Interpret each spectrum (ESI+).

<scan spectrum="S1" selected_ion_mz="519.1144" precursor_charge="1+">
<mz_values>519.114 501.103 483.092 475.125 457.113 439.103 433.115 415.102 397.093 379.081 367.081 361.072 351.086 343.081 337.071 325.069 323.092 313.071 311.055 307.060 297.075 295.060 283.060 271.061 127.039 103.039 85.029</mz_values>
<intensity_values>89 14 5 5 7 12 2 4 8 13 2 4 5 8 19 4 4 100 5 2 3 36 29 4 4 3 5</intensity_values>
<ann>"C24H23O13+ precursor" "C24H21O12+" "C24H19O11+" "C23H23O11+" "C23H21O10+" "C23H19O9+" "" "" "C21H17O8+" "C21H15O7+" "" "C21H13O6+" "C20H15O6+" "C18H15O7+" "C19H13O6+" "" "C19H15O5+" "C17H13O6+" "C17H11O6+" "" "" "C17H11O5+" "C16H11O5+" "C15H11O5+" "C6H7O3+" "" "C4H5O2+"</ann>
</scan>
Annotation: Likely formula C24H22O13 ([M+H]+, ion C24H23O13+). It comes off at 11.4 min.

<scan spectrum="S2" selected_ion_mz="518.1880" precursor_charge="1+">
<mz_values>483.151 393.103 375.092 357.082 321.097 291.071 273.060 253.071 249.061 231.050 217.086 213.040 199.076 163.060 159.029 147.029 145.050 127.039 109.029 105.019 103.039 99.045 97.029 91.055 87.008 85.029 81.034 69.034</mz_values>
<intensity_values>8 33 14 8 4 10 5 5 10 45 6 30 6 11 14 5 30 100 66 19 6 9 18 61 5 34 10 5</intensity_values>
<ann>"C22H27O12+" "C15H21O12+" "C15H19O11+" "C15H17O10+" "C16H17O7+" "C11H15O9+" "C11H13O8+" "C12H13O6+" "C9H13O8+" "C9H11O7+" "C13H13O3+" "C9H9O6+" "C13H11O2+" "C6H11O5+" "C6H7O5+" "C5H7O5+" "C6H9O4+" "C6H7O3+" "C6H5O2+" "C3H5O4+" "C4H7O3+" "C5H7O2+" "C5H5O2+" "C7H7+" "C3H3O3+" "C4H5O2+" "C5H5O+" "C4H5O+"</ann>
</scan>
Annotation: Likely formula C22H28O13 ([M+NH4]+, ion C22H32NO13+). It comes off at 11.5 min.

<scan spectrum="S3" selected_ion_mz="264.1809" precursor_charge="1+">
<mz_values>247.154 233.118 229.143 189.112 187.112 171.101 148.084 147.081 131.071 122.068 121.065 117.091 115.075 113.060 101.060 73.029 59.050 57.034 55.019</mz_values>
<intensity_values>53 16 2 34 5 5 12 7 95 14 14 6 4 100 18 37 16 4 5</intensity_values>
<ann>"C12H23O5+" "" "" "C9H17O4+" "" "C9H15O3+" "" "C10H11O+" "C6H11O3+" "" "C8H9O+" "C6H13O2+" "C6H11O2+" "C6H9O2+" "C5H9O2+" "C3H5O2+" "C3H7O+" "" "C3H3O+"</ann>
</scan>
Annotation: Likely formula C12H22O5 ([M+NH4]+, ion C12H26NO5+). It comes off at 11.6 min.
Chance of each structure for C12H22O5 [M+NH4]+: O=C1CCOCCCOCCCOCCCO1 (in silico) (15%); none of these (85%)

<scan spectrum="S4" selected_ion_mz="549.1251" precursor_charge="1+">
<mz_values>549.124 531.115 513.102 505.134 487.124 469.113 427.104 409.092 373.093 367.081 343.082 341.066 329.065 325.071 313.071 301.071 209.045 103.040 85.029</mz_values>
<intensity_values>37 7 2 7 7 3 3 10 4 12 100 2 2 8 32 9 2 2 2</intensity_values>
<ann>"C25H25O14+ precursor" "C25H23O13+" "" "C24H25O12+" "C24H23O11+" "" "" "C22H17O8+" "C19H17O8+" "C20H15O7+" "C18H15O7+" "" "" "C18H13O6+" "C17H13O6+" "C16H13O6+" "" "" ""</ann>
</scan>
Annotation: Likely formula C25H24O14 ([M+H]+, ion C25H25O14+). Likely class: Flavonoids. It comes off at 11.8 min.

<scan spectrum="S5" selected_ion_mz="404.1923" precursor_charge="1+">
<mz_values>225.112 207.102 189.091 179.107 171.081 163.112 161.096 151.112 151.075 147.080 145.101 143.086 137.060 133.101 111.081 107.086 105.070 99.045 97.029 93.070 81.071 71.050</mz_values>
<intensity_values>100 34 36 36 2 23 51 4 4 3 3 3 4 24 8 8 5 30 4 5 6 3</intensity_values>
<ann>"C12H17O4+" "C12H15O3+" "C12H13O2+" "C11H15O2+" "" "C11H15O+" "C11H13O+" "" "C9H11O2+" "" "C11H13+" "C11H11+" "" "C10H13+" "C7H11O+" "C8H11+" "C8H9+" "" "C5H5O2+" "C7H9+" "C6H9+" ""</ann>
</scan>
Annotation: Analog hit: Deoxyloganic acid (Not validated) | CC1CCC2C(C(=O)O)=COC(OC3OC(CO)C(O)C(O)C3O)C12 | [M+NH4]+ | delta +26.0157 | +C2H2. Likely C18H26O9, observed as [M+NH4]+. The formula is firmer than the structure. It comes off at 11.9 min.

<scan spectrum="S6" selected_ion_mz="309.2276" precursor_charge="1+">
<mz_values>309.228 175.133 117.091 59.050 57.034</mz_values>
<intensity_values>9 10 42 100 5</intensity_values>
<ann>"C15H33O6+ precursor" "C9H19O3+" "C6H13O2+" "C3H7O+" "C3H5O+"</ann>
</scan>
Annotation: Composition C15H33O6+; not identified further. It comes off at 12.1 min.

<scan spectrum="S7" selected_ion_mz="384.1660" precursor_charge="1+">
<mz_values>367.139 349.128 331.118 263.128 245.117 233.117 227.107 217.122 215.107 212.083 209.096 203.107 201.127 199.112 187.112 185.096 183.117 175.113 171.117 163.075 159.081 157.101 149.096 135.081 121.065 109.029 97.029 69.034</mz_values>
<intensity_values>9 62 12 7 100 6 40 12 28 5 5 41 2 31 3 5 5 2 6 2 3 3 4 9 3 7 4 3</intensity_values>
<ann>"C18H23O8+" "C18H21O7+" "C18H19O6+" "C15H19O4+" "C15H17O3+" "C14H17O3+" "C15H15O2+" "C14H17O2+" "C14H15O2+" "" "C15H13O+" "C13H15O2+" "" "C14H15O+" "" "C13H13O+" "C14H15+" "" "C13H15+" "" "" "" "C10H13O+" "C9H11O+" "" "C6H5O2+" "" ""</ann>
</scan>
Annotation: Likely formula C18H22O8 ([M+NH4]+, ion C18H26NO8+). It comes off at 12.2 min.

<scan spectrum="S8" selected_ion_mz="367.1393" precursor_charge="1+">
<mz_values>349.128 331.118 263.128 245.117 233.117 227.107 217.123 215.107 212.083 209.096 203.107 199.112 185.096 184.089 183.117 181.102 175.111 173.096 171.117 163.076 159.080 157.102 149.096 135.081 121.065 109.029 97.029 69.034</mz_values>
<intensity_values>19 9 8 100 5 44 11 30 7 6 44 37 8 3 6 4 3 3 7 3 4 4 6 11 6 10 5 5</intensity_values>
<ann>"C18H21O7+" "C18H19O6+" "C15H19O4+" "C15H17O3+" "C14H17O3+" "C15H15O2+" "C14H17O2+" "C14H15O2+" "" "C15H13O+" "C13H15O2+" "C14H15O+" "C13H13O+" "" "C14H15+" "C14H13+" "" "" "C13H15+" "" "" "" "C10H13O+" "C9H11O+" "C8H9O+" "C6H5O2+" "C5H5O2+" "C4H5O+"</ann>
</scan>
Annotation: Likely formula C18H22O8 ([M+H]+, ion C18H23O8+). It comes off at 12.2 min.

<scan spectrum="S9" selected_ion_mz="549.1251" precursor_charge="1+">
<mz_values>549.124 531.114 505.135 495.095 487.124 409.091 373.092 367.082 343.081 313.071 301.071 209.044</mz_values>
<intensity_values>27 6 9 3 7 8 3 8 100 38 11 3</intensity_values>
<ann>"C25H25O14+ precursor" "C25H23O13+" "C24H25O12+" "" "C24H23O11+" "C22H17O8+" "" "C20H15O7+" "C18H15O7+" "C17H13O6+" "C16H13O6+" ""</ann>
</scan>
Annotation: Likely formula C25H24O14 ([M+H]+, ion C25H25O14+). Likely class: Flavonoids. It comes off at 12.3 min.

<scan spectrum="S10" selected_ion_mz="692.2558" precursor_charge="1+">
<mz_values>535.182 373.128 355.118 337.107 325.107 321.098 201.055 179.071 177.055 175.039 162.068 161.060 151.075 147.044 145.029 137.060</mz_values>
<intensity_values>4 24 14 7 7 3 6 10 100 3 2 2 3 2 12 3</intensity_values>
<ann>"C26H31O12+" "C20H21O7+" "C20H19O6+" "C20H17O5+" "C19H17O5+" "" "C12H9O3+" "C10H11O3+" "C10H9O3+" "" "" "" "" "" "C9H5O2+" ""</ann>
</scan>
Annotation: Likely formula C33H38O15 ([M+NH4]+, ion C33H42NO15+). It comes off at 12.4 min.

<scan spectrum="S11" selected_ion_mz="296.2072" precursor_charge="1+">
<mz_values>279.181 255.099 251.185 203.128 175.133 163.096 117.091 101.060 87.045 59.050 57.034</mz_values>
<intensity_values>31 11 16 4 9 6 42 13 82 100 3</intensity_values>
<ann>"C13H27O6+" "" "C12H27O5+" "C10H19O4+" "C9H19O3+" "C7H15O4+" "C6H13O2+" "C5H9O2+" "C4H7O2+" "C3H7O+" ""</ann>
</scan>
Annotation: Likely formula C13H26O6 ([M+NH4]+, ion C13H30NO6+). It comes off at 12.6 min.
Chance of each structure for C13H26O6 [M+NH4]+: CC(O)COC(C)COC(C)COC(C)COC=O (in silico) (9%); O=COCCCOCCCOCCCOCCCO (in silico) (3%); CC(COC(C)COC(C)COC(C)CO)OC=O (in silico) (3%); none of these (85%)

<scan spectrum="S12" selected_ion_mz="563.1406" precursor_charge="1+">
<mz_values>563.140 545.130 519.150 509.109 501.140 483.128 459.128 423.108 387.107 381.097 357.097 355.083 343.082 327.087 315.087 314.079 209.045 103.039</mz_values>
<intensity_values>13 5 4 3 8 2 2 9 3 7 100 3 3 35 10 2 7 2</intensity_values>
<ann>"C26H27O14+ precursor" "C26H25O13+" "C25H27O12+" "" "C25H25O11+" "" "" "C23H19O8+" "" "C21H17O7+" "C19H17O7+" "" "" "C18H15O6+" "C17H15O6+" "" "C10H9O5+" ""</ann>
</scan>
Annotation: Likely formula C26H26O14 ([M+H]+, ion C26H27O14+). It comes off at 12.6 min.

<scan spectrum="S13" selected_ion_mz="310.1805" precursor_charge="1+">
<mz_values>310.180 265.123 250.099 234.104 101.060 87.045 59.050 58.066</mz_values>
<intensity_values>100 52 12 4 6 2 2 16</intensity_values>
<ann>"C20H24NO2+ precursor" "C18H17O2+" "C17H14O2+•" "" "" "" "" "C3H8N+"</ann>
</scan>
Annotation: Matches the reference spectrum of Atherosperminine. Formula C20H23NO2, ion [M+H]+, structure COc1cc(CCN(C)C)c2ccc3ccccc3c2c1OC. It comes off at 12.8 min.

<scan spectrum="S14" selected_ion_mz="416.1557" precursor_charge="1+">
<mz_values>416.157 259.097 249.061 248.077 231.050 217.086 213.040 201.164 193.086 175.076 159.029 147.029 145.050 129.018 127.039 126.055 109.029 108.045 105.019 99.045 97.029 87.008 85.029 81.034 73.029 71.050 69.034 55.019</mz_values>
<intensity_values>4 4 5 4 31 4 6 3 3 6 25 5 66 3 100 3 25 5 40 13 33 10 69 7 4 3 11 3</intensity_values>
<ann>"C18H26NO10+ precursor" "" "C9H13O8+" "C9H14NO7+" "C9H11O7+" "" "C9H9O6+" "" "" "C11H11O2+" "C6H7O5+" "C5H7O5+" "C6H9O4+" "" "C6H7O3+" "" "C6H5O2+" "" "C3H5O4+" "C5H7O2+" "C5H5O2+" "C3H3O3+" "C4H5O2+" "C5H5O+" "C3H5O2+" "" "C4H5O+" ""</ann>
</scan>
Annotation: Likely formula C18H22O10 ([M+NH4]+, ion C18H26NO10+). It comes off at 12.9 min.

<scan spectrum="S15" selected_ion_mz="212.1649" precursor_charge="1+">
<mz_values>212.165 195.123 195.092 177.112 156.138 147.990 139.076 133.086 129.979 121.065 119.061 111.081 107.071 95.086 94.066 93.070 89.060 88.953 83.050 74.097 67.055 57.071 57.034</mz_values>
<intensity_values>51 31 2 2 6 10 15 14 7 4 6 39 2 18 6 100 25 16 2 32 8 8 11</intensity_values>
<ann>"C12H22NO2+ precursor" "" "" "" "C9H18NO+" "" "C8H11O2+" "" "" "" "" "C7H11O+" "" "C7H11+" "C6H8N+" "C7H9+" "" "" "" "C4H12N+" "C5H7+" "C4H9+" "C3H5O+"</ann>
</scan>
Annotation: Composition C12H22NO2+; not identified further. It comes off at 12.9 min.

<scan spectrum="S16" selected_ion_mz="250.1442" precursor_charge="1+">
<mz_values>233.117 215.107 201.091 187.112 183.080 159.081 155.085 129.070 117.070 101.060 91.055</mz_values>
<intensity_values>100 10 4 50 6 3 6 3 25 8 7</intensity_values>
<ann>"C14H17O3+" "C14H15O2+" "" "C13H15O+" "C13H11O+" "" "C12H11+" "" "C9H9+" "C5H9O2+" "C7H7+"</ann>
</scan>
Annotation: Composition C14H20NO3+; not identified further. It comes off at 13.0 min.

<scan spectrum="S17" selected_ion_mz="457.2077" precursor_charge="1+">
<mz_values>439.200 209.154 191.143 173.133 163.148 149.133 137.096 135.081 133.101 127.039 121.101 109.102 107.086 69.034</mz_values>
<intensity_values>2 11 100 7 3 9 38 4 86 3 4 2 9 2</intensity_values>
<ann>"" "C13H21O2+" "C13H19O+" "C13H17+" "" "C11H17+" "C9H13O+" "C9H11O+" "C10H13+" "" "" "" "C8H11+" ""</ann>
</scan>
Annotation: Composition C22H33O10+; not identified further. It comes off at 13.0 min.

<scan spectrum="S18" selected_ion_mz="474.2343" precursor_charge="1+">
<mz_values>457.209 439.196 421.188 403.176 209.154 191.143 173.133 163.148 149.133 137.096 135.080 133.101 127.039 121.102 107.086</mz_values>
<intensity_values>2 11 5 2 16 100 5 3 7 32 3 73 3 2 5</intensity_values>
<ann>"" "C22H31O9+" "" "" "C13H21O2+" "C13H19O+" "C13H17+" "" "C11H17+" "C9H13O+" "" "C10H13+" "" "" "C8H11+"</ann>
</scan>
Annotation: Likely formula C22H32O10 ([M+NH4]+, ion C22H36NO10+). Likely class: Fatty Acyls. It comes off at 13.0 min.
Chance of each structure for C22H32O10 [M+NH4]+: CC1=CC(=O)CC(C)(C)C1C=CC(C)OC1OC(COC(=O)CC(=O)O)C(O)C(O)C1O (in silico) (18%); none of these (82%)

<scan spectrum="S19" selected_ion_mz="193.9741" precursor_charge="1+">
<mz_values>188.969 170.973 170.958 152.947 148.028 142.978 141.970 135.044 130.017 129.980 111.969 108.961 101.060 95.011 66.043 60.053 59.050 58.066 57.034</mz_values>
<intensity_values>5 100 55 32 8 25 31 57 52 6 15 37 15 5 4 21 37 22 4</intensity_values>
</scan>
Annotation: No annotation. It comes off at 13.1 min.

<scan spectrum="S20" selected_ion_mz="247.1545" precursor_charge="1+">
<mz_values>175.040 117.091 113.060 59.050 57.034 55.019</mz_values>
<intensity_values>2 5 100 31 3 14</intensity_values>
<ann>"" "C6H13O2+" "C6H9O2+" "C3H7O+" "" "C3H3O+"</ann>
</scan>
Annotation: Likely formula C12H22O5 ([M+H]+, ion C12H23O5+). It comes off at 13.2 min.

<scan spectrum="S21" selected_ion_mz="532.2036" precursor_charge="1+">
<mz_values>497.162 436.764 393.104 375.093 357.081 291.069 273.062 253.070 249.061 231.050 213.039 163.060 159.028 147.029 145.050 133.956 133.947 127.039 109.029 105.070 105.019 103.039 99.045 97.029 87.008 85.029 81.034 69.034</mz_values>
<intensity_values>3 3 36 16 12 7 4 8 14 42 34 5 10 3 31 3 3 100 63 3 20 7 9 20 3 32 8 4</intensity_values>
<ann>"" "" "C15H21O12+" "C15H19O11+" "C15H17O10+" "" "" "C12H13O6+" "C9H13O8+" "C9H11O7+" "C9H9O6+" "C6H11O5+" "C6H7O5+" "" "C6H9O4+" "" "" "C6H7O3+" "C6H5O2+" "" "C3H5O4+" "C4H7O3+" "C5H7O2+" "C5H5O2+" "" "C4H5O2+" "C5H5O+" "C4H5O+"</ann>
</scan>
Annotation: Likely formula C23H30O13 ([M+NH4]+, ion C23H34NO13+). It comes off at 13.2 min.

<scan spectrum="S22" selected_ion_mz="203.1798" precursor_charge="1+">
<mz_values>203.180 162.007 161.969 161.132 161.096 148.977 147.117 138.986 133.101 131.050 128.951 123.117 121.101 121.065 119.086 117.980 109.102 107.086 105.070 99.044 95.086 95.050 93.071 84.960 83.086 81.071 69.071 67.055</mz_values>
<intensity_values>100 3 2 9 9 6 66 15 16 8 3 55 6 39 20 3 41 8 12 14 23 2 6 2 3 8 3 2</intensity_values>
<ann>"C15H23+ precursor" "" "" "C12H17+" "" "" "C11H15+" "" "C10H13+" "" "" "C9H15+" "C9H13+" "" "C9H11+" "" "C8H13+" "C8H11+" "C8H9+" "" "C7H11+" "" "C7H9+" "" "C6H11+" "C6H9+" "" ""</ann>
</scan>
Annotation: Composition C15H23+; not identified further. It comes off at 13.3 min.

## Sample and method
Species: Piper auritum
Mass spectrometer: Q Exactive
Study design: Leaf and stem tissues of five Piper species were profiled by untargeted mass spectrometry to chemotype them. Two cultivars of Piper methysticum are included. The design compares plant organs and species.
Material: stem
Project: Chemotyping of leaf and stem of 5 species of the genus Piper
